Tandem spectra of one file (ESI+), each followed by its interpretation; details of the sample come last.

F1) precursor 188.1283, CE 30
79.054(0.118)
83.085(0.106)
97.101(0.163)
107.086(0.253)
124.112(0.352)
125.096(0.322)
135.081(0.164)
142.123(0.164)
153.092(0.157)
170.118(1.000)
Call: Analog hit: Azelaic acid | O=C(O)CCCCCCCC(=O)O | [M+H]+ | delta -0.9840 | +HN -O. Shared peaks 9, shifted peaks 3. Formula C9H17NO3, [M+H]+. Treat the relationship as a lead only. Retention time: 13.8 min.
Assigned peaks: 79.054 C6H7+; 83.085 C6H11+; 97.101 C7H13+ (C2H5NO3 lost); 107.086 C8H11+ (CH7NO3 lost); 124.112 C8H14N+ (CH2O2 + H2O lost); 125.096 C8H13O+ (CH5NO2 lost); 135.081 C9H11O+ (2 H2O + NH3 lost); 142.123 C8H16NO+ (CH2O2 lost); 153.092 C9H13O2+ (H2O + NH3 lost); 170.118 C9H16NO2+ (H2O lost)

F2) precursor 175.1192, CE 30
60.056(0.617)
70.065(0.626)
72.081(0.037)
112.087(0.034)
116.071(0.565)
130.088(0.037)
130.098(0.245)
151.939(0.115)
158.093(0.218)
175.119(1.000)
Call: Level 2: Arginine | C6H14N4O2 | [M+H]+ | NC(N)=NCCCC(N)C(=O)O A positional isomer or stereoisomer could give the same spectrum. Class: Organic acids and derivatives / Carboxylic acids and derivatives. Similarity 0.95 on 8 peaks. Retention time: 13.8 min.
Assigned peaks: 70.065 C4H8N+; 72.081 C4H10N+; 112.087 C5H10N3+ (CH5NO2 lost); 116.071 C5H10NO2+ (CH5N3 lost); 130.098 C5H12N3O+ (CH3NO lost); 158.093 C6H12N3O2+ (NH3 lost); 175.119 precursor

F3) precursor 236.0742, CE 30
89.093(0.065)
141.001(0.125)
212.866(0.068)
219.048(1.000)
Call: Ion formula C12H14NO2S+; adduct and structure open. Retention time: 13.8 min.
Assigned peaks: 141.001 C6H5O2S+ (C6H9N lost); 219.048 C12H11O2S+ (NH3 lost)

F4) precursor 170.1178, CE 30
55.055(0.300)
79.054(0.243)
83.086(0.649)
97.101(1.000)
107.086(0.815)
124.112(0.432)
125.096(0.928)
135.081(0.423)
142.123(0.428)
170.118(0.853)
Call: Ion formula C9H16NO2+; adduct and structure open. Retention time: 13.9 min.
Assigned peaks: 55.055 C4H7+; 79.054 C6H7+ (C3H9NO2 lost); 83.086 C6H11+ (C3H5NO2 lost); 97.101 C7H13+ (C2H3NO2 lost); 107.086 C8H11+ (CH5NO2 lost); 124.112 C8H14N+ (CH2O2 lost); 125.096 C8H13O+ (CH3NO lost); 135.081 C9H11O+ (H2O + NH3 lost); 142.123 C8H16NO+ (CO lost); 170.118 precursor

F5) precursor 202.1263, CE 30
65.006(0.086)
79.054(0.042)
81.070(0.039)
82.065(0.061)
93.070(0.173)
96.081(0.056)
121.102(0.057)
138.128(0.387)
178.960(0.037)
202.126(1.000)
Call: Tentative: 9-methanesulfinylnonanenitrile (C10H19NOS, [M+H]+), CS(=O)CCCCCCCCC#N, or a close isomer. Class: Sulfoxides. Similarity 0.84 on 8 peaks. Retention time: 13.9 min.
Assigned peaks: 79.054 C6H7+; 81.070 C6H9+; 82.065 C5H8N+; 93.070 C7H9+; 96.081 C6H10N+; 121.102 C9H13+ (CH7NOS lost); 138.128 C9H16N+ (CH4OS lost); 202.126 precursor

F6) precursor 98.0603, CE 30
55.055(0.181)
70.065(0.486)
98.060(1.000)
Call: Ion formula C5H8NO+; adduct and structure open. May be an in-source fragment. Retention time: 13.9 min.
Assigned peaks: 55.055 C4H7+ (HNCO lost); 70.065 C4H8N+ (CO lost); 98.060 precursor

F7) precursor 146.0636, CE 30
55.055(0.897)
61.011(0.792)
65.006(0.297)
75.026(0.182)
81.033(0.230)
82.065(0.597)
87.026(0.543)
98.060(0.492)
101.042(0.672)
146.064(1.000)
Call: Ion formula C6H12NOS+; adduct and structure open. Class: Sulfoxides. Retention time: 13.9 min.
Assigned peaks: 55.055 C4H7+ (C2H5NOS lost); 61.011 C2H5S+ (C4H7NO lost); 65.006 CH5OS+ (C5H7N lost); 75.026 C3H7S+ (C3H5NO lost); 81.033 C5H5O+ (CH7NS lost); 82.065 C5H8N+ (CH4OS lost); 87.026 C4H7S+ (C2H5NO lost); 98.060 C5H8NO+ (CH4S lost); 101.042 C5H9S+ (CH3NO lost); 146.064 precursor

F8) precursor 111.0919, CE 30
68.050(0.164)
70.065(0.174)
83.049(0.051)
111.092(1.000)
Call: Ion formula C6H11N2+; adduct and structure open. Retention time: 13.9 min.
Assigned peaks: 68.050 C4H6N+ (C2H5N lost); 70.065 C4H8N+ (C2H3N lost); 111.092 precursor

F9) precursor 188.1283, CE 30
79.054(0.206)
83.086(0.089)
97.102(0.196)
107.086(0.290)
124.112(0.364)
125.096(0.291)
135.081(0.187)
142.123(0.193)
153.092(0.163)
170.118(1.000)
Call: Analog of Azelaic acid (O=C(O)CCCCCCCC(=O)O); mass difference -0.9840, +HN -O. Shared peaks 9, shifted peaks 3. Ion C9H18NO3+, neutral C9H17NO3. Treat the relationship as a lead only. Retention time: 13.9 min.
Assigned peaks: 79.054 C6H7+; 83.086 C6H11+; 97.102 C7H13+ (C2H5NO3 lost); 107.086 C8H11+ (CH7NO3 lost); 124.112 C8H14N+ (CH2O2 + H2O lost); 125.096 C8H13O+ (CH5NO2 lost); 135.081 C9H11O+ (2 H2O + NH3 lost); 142.123 C8H16NO+ (CH2O2 lost); 153.092 C9H13O2+ (H2O + NH3 lost); 170.118 C9H16NO2+ (H2O lost)

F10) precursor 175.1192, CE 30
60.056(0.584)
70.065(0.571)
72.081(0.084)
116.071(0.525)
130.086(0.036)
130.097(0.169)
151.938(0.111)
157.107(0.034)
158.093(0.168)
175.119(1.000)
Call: Putatively Arginine (C6H14N4O2, [M+H]+): NC(N)=NCCCC(N)C(=O)O. Compound class: Organic acids and derivatives > Carboxylic acids and derivatives. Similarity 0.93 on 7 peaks. Retention time: 13.9 min.
Assigned peaks: 70.065 C4H8N+; 72.081 C4H10N+; 116.071 C5H10NO2+ (CH5N3 lost); 130.097 C5H12N3O+ (CH3NO lost); 158.093 C6H12N3O2+ (NH3 lost); 175.119 precursor

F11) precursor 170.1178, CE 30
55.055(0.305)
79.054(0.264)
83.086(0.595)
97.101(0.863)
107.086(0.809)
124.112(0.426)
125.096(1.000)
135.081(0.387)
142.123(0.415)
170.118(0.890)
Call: Ion formula C9H16NO2+; adduct and structure open. May be an in-source fragment of F9. Retention time: 13.9 min.
Assigned peaks: 55.055 C4H7+; 79.054 C6H7+ (C3H9NO2 lost); 83.086 C6H11+ (C3H5NO2 lost); 97.101 C7H13+ (C2H3NO2 lost); 107.086 C8H11+ (CH5NO2 lost); 124.112 C8H14N+ (CH2O2 lost); 125.096 C8H13O+ (CH3NO lost); 135.081 C9H11O+ (H2O + NH3 lost); 142.123 C8H16NO+ (CO lost); 170.118 precursor

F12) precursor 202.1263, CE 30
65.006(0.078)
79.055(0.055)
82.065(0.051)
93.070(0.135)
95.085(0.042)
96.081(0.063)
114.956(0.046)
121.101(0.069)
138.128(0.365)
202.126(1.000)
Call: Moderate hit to 9-methanesulfinylnonanenitrile, CS(=O)CCCCCCCCC#N; C10H19NOS as [M+H]+. The formula is firmer than the structure. Class: Organosulfur compounds / Sulfoxides. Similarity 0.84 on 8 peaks. Retention time: 13.9 min.
Assigned peaks: 79.055 C6H7+; 82.065 C5H8N+; 93.070 C7H9+; 95.085 C7H11+; 96.081 C6H10N+; 121.101 C9H13+ (CH7NOS lost); 138.128 C9H16N+ (CH4OS lost); 202.126 precursor

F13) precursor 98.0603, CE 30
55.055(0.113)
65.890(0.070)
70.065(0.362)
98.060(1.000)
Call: Ion formula C5H8NO+; adduct and structure open. May be an in-source fragment. Retention time: 13.9 min.
Assigned peaks: 55.055 C4H7+ (HNCO lost); 70.065 C4H8N+ (CO lost); 98.060 precursor

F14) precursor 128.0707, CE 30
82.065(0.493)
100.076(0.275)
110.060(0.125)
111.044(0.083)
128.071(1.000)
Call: Ion formula C6H10NO2+; adduct and structure open. Retention time: 13.9 min.
Assigned peaks: 82.065 C5H8N+ (CH2O2 lost); 100.076 C5H10NO+ (CO lost); 110.060 C6H8NO+ (H2O lost); 111.044 C6H7O2+ (NH3 lost); 128.071 precursor

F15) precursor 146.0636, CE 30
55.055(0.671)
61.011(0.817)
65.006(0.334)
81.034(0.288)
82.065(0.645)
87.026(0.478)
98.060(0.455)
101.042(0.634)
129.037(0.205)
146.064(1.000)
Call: Ion formula C6H12NOS+; adduct and structure open. Class: Sulfoxides. Retention time: 13.9 min.
Assigned peaks: 55.055 C4H7+ (C2H5NOS lost); 61.011 C2H5S+ (C4H7NO lost); 65.006 CH5OS+ (C5H7N lost); 81.034 C5H5O+ (CH7NS lost); 82.065 C5H8N+ (CH4OS lost); 87.026 C4H7S+ (C2H5NO lost); 98.060 C5H8NO+ (CH4S lost); 101.042 C5H9S+ (CH3NO lost); 129.037 C6H9OS+ (NH3 lost); 146.064 precursor

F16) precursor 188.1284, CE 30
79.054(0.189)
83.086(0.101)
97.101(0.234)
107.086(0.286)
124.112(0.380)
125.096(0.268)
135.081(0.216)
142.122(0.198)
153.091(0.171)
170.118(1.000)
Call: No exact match. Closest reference: Azelaic acid, O=C(O)CCCCCCCC(=O)O ([M+H]+ 189.1121), shifted by -0.9840 (+HN -O). (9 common, 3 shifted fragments) Likely C9H17NO3, observed as [M+H]+. The link is tentative. Retention time: 13.9 min.
Assigned peaks: 79.054 C6H7+; 83.086 C6H11+; 97.101 C7H13+ (C2H5NO3 lost); 107.086 C8H11+ (CH7NO3 lost); 124.112 C8H14N+ (CH2O2 + H2O lost); 125.096 C8H13O+ (CH5NO2 lost); 135.081 C9H11O+ (2 H2O + NH3 lost); 142.122 C8H16NO+ (CH2O2 lost); 153.091 C9H13O2+ (H2O + NH3 lost); 170.118 C9H16NO2+ (H2O lost)

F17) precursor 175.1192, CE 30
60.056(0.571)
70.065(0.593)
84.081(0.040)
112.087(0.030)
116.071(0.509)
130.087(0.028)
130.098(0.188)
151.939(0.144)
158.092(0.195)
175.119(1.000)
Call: [M+H]+, C6H14N4O2, NC(N)=NCCCC(N)C(=O)O, Arginine [level 2]. (Organic acids and derivatives > Carboxylic acids and derivatives). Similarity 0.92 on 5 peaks. Retention time: 13.9 min.
Assigned peaks: 70.065 C4H8N+; 116.071 C5H10NO2+ (CH5N3 lost); 130.098 C5H12N3O+ (CH3NO lost); 158.092 C6H12N3O2+ (NH3 lost); 175.119 precursor

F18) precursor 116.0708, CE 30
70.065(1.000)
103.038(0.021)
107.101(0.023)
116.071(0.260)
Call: Ion formula C5H10NO2+; adduct and structure open. Class: Carboxylic acids and derivatives. May be an in-source fragment. Retention time: 14.0 min.
Assigned peaks: 70.065 C4H8N+ (CH2O2 lost); 116.071 precursor

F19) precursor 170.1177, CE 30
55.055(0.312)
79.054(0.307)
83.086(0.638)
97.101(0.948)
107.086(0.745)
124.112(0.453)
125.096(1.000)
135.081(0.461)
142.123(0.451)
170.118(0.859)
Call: Ion formula C9H16NO2+; adduct and structure open. Retention time: 14.0 min.
Assigned peaks: 55.055 C4H7+; 79.054 C6H7+ (C3H9NO2 lost); 83.086 C6H11+ (C3H5NO2 lost); 97.101 C7H13+ (C2H3NO2 lost); 107.086 C8H11+ (CH5NO2 lost); 124.112 C8H14N+ (CH2O2 lost); 125.096 C8H13O+ (CH3NO lost); 135.081 C9H11O+ (H2O + NH3 lost); 142.123 C8H16NO+ (CO lost); 170.118 precursor

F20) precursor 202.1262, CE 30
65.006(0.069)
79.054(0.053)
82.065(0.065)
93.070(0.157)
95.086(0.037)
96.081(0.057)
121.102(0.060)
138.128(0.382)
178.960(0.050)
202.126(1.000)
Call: Tentative: 9-methanesulfinylnonanenitrile (C10H19NOS, [M+H]+), CS(=O)CCCCCCCCC#N, or a close isomer. Class: Organosulfur compounds / Sulfoxides. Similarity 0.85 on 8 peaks. Retention time: 14.0 min.
Assigned peaks: 79.054 C6H7+; 82.065 C5H8N+; 93.070 C7H9+; 95.086 C7H11+; 96.081 C6H10N+; 121.102 C9H13+ (CH7NOS lost); 138.128 C9H16N+ (CH4OS lost); 202.126 precursor

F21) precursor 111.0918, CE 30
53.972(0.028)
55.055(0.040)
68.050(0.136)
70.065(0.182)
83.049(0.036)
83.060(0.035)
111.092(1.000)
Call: Ion formula C6H11N2+; adduct and structure open. Retention time: 14.0 min.
Assigned peaks: 55.055 C4H7+ (C2H4N2 lost); 68.050 C4H6N+ (C2H5N lost); 70.065 C4H8N+ (C2H3N lost); 83.060 C4H7N2+ (C2H4 lost); 111.092 precursor

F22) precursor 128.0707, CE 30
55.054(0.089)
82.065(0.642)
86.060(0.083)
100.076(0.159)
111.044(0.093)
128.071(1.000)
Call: C6H10NO2+; most likely C6H9NO2 as [M+H]+. No structure assigned. Class: Carboxylic acids and derivatives. Retention time: 14.0 min.
Assigned peaks: 55.054 C4H7+ (C2H3NO2 lost); 82.065 C5H8N+ (CH2O2 lost); 86.060 C4H8NO+ (C2H2O lost); 100.076 C5H10NO+ (CO lost); 111.044 C6H7O2+ (NH3 lost); 128.071 precursor

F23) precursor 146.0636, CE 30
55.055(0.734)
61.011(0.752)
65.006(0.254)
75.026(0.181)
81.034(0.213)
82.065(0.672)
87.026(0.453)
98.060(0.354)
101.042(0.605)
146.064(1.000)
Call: Ion formula C6H12NOS+; adduct and structure open. Class: Sulfoxides. Retention time: 14.0 min.
Assigned peaks: 55.055 C4H7+ (C2H5NOS lost); 61.011 C2H5S+ (C4H7NO lost); 65.006 CH5OS+ (C5H7N lost); 75.026 C3H7S+ (C3H5NO lost); 81.034 C5H5O+ (CH7NS lost); 82.065 C5H8N+ (CH4OS lost); 87.026 C4H7S+ (C2H5NO lost); 98.060 C5H8NO+ (CH4S lost); 101.042 C5H9S+ (CH3NO lost); 146.064 precursor

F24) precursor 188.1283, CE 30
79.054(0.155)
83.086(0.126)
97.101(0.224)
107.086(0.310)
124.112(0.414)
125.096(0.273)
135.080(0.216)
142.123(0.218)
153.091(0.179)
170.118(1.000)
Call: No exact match. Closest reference: Azelaic acid, O=C(O)CCCCCCCC(=O)O ([M+H]+ 189.1121), shifted by -0.9840 (+HN -O). 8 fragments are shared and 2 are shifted. Ion C9H18NO3+, neutral C9H17NO3. The scaffold is a hypothesis. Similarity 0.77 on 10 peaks. Retention time: 14.0 min.
Assigned peaks: 79.054 C6H7+; 83.086 C6H11+; 97.101 C7H13+ (C2H5NO3 lost); 107.086 C8H11+ (CH7NO3 lost); 124.112 C8H14N+ (CH2O2 + H2O lost); 125.096 C8H13O+ (CH5NO2 lost); 135.080 C9H11O+ (2 H2O + NH3 lost); 142.123 C8H16NO+ (CH2O2 lost); 153.091 C9H13O2+ (H2O + NH3 lost); 170.118 C9H16NO2+ (H2O lost)

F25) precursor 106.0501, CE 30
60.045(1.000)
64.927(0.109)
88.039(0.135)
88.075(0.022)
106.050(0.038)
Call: Ion formula C3H8NO3+; adduct and structure open. Class: Carboxylic acids and derivatives. Retention time: 14.0 min.
Assigned peaks: 60.045 C2H6NO+ (CH2O2 lost); 88.039 C3H6NO2+ (H2O lost); 106.050 precursor

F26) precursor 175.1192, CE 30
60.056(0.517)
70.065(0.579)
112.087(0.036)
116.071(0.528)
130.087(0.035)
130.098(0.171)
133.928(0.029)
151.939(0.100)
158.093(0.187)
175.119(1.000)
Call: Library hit: Arginine; C6H14N4O2; [M+H]+; NC(N)=NCCCC(N)C(=O)O. Belongs to Organic acids and derivatives > Carboxylic acids and derivatives. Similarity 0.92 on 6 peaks. Retention time: 14.0 min.
Assigned peaks: 70.065 C4H8N+; 112.087 C5H10N3+ (CH5NO2 lost); 116.071 C5H10NO2+ (CH5N3 lost); 130.098 C5H12N3O+ (CH3NO lost); 158.093 C6H12N3O2+ (NH3 lost); 175.119 precursor

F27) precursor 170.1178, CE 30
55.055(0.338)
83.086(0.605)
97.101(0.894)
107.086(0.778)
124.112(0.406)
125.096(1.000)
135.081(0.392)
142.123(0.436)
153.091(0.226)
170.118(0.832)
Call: Ion formula C9H16NO2+; adduct and structure open. Retention time: 14.0 min.
Assigned peaks: 55.055 C4H7+; 83.086 C6H11+ (C3H5NO2 lost); 97.101 C7H13+ (C2H3NO2 lost); 107.086 C8H11+ (CH5NO2 lost); 124.112 C8H14N+ (CH2O2 lost); 125.096 C8H13O+ (CH3NO lost); 135.081 C9H11O+ (H2O + NH3 lost); 142.123 C8H16NO+ (CO lost); 153.091 C9H13O2+ (NH3 lost); 170.118 precursor

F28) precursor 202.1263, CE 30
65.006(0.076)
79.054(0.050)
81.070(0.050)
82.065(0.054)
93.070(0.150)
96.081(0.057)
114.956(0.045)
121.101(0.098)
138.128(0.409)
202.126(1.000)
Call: Level 3: C10H19NOS | [M+H]+ | 9-methanesulfinylnonanenitrile or isomer | N#CCCCCCCCCS(C)=O. Compound class: Organosulfur compounds > Sulfoxides. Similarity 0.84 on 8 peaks. Retention time: 14.0 min.
Assigned peaks: 79.054 C6H7+; 81.070 C6H9+; 82.065 C5H8N+; 93.070 C7H9+; 96.081 C6H10N+; 121.101 C9H13+ (CH7NOS lost); 138.128 C9H16N+ (CH4OS lost); 202.126 precursor

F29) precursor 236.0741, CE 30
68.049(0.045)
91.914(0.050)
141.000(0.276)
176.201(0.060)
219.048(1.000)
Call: Ion formula C12H14NO2S+; adduct and structure open. Retention time: 14.0 min.
Assigned peaks: 68.049 C4H6N+; 141.000 C6H5O2S+ (C6H9N lost); 219.048 C12H11O2S+ (NH3 lost)

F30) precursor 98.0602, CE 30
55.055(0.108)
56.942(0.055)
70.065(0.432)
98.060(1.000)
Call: Ion formula C5H8NO+; adduct and structure open. May be an in-source fragment. Retention time: 14.0 min.
Assigned peaks: 55.055 C4H7+ (HNCO lost); 70.065 C4H8N+ (CO lost); 98.060 precursor

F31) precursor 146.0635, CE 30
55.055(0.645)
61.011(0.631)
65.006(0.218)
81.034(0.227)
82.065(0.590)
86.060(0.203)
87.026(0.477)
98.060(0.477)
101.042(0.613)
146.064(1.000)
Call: Ion formula C6H12NOS+; adduct and structure open. Class: Sulfoxides. Retention time: 14.0 min.
Assigned peaks: 55.055 C4H7+ (C2H5NOS lost); 61.011 C2H5S+ (C4H7NO lost); 65.006 CH5OS+ (C5H7N lost); 81.034 C5H5O+ (CH7NS lost); 82.065 C5H8N+ (CH4OS lost); 86.060 C4H8NO+ (C2H4S lost); 87.026 C4H7S+ (C2H5NO lost); 98.060 C5H8NO+ (CH4S lost); 101.042 C5H9S+ (CH3NO lost); 146.064 precursor

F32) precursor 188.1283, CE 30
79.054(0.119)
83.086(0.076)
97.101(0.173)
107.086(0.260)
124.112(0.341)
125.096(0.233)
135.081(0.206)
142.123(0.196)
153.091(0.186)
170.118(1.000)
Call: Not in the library, but it fragments like Azelaic acid (O=C(O)CCCCCCCC(=O)O) offset by -0.9840 = +HN -O. 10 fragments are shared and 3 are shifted. Ion C9H18NO3+, neutral C9H17NO3. Treat the relationship as a lead only. Retention time: 14.1 min.
Assigned peaks: 79.054 C6H7+; 83.086 C6H11+; 97.101 C7H13+ (C2H5NO3 lost); 107.086 C8H11+ (CH7NO3 lost); 124.112 C8H14N+ (CH2O2 + H2O lost); 125.096 C8H13O+ (CH5NO2 lost); 135.081 C9H11O+ (2 H2O + NH3 lost); 142.123 C8H16NO+ (CH2O2 lost); 153.091 C9H13O2+ (H2O + NH3 lost); 170.118 C9H16NO2+ (H2O lost)

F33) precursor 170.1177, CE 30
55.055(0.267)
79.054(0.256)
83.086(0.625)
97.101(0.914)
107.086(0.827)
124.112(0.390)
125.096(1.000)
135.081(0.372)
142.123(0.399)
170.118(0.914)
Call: Ion formula C9H16NO2+; adduct and structure open. Retention time: 14.1 min.
Assigned peaks: 55.055 C4H7+; 79.054 C6H7+ (C3H9NO2 lost); 83.086 C6H11+ (C3H5NO2 lost); 97.101 C7H13+ (C2H3NO2 lost); 107.086 C8H11+ (CH5NO2 lost); 124.112 C8H14N+ (CH2O2 lost); 125.096 C8H13O+ (CH3NO lost); 135.081 C9H11O+ (H2O + NH3 lost); 142.123 C8H16NO+ (CO lost); 170.118 precursor

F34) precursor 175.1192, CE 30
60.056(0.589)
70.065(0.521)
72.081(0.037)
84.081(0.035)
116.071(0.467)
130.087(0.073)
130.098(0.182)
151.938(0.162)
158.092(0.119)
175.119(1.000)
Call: C6H14N4O2, seen as [M+H]+. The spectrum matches Arginine, NC(N)=NCCCC(N)C(=O)O (MSI level 2). Compound class: Organic acids and derivatives > Carboxylic acids and derivatives. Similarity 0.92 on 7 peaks. Retention time: 14.1 min.
Assigned peaks: 70.065 C4H8N+; 72.081 C4H10N+; 116.071 C5H10NO2+ (CH5N3 lost); 130.098 C5H12N3O+ (CH3NO lost); 158.092 C6H12N3O2+ (NH3 lost); 175.119 precursor

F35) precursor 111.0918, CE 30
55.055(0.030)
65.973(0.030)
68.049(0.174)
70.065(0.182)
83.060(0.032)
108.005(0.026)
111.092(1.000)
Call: Ion formula C6H11N2+; adduct and structure open. Retention time: 14.1 min.
Assigned peaks: 55.055 C4H7+ (C2H4N2 lost); 68.049 C4H6N+ (C2H5N lost); 70.065 C4H8N+ (C2H3N lost); 83.060 C4H7N2+ (C2H4 lost); 111.092 precursor

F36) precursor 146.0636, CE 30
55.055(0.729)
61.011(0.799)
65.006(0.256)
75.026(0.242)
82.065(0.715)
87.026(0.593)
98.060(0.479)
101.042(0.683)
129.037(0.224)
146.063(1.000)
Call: Ion formula C6H12NOS+; adduct and structure open. Class: Sulfoxides. Retention time: 14.1 min.
Assigned peaks: 55.055 C4H7+ (C2H5NOS lost); 61.011 C2H5S+ (C4H7NO lost); 65.006 CH5OS+ (C5H7N lost); 75.026 C3H7S+ (C3H5NO lost); 82.065 C5H8N+ (CH4OS lost); 87.026 C4H7S+ (C2H5NO lost); 98.060 C5H8NO+ (CH4S lost); 101.042 C5H9S+ (CH3NO lost); 129.037 C6H9OS+ (NH3 lost); 146.063 precursor

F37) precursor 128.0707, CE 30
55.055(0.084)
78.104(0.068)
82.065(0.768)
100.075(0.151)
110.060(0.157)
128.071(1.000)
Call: Ion formula C6H10NO2+; adduct and structure open. Retention time: 14.1 min.
Assigned peaks: 55.055 C4H7+ (C2H3NO2 lost); 82.065 C5H8N+ (CH2O2 lost); 100.075 C5H10NO+ (CO lost); 110.060 C6H8NO+ (H2O lost); 128.071 precursor

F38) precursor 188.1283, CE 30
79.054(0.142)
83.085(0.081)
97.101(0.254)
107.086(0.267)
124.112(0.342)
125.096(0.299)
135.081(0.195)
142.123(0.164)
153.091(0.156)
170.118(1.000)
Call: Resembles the [M+H]+ spectrum of Azelaic acid (O=C(O)CCCCCCCC(=O)O, m/z 189.1121); the precursor differs by +HN -O. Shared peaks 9, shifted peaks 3. So [M+H]+ of C9H17NO3. The formula is firmer than the structure. Retention time: 14.1 min.
Assigned peaks: 79.054 C6H7+; 83.085 C6H11+; 97.101 C7H13+ (C2H5NO3 lost); 107.086 C8H11+ (CH7NO3 lost); 124.112 C8H14N+ (CH2O2 + H2O lost); 125.096 C8H13O+ (CH5NO2 lost); 135.081 C9H11O+ (2 H2O + NH3 lost); 142.123 C8H16NO+ (CH2O2 lost); 153.091 C9H13O2+ (H2O + NH3 lost); 170.118 C9H16NO2+ (H2O lost)

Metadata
Species: Arabidopsis thaliana
MS platform: Thermo Q Exactive HF hybrid Orbitrap
Sample: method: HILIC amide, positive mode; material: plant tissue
Dataset: Arabidopsis Nit1 knockout metabolomics
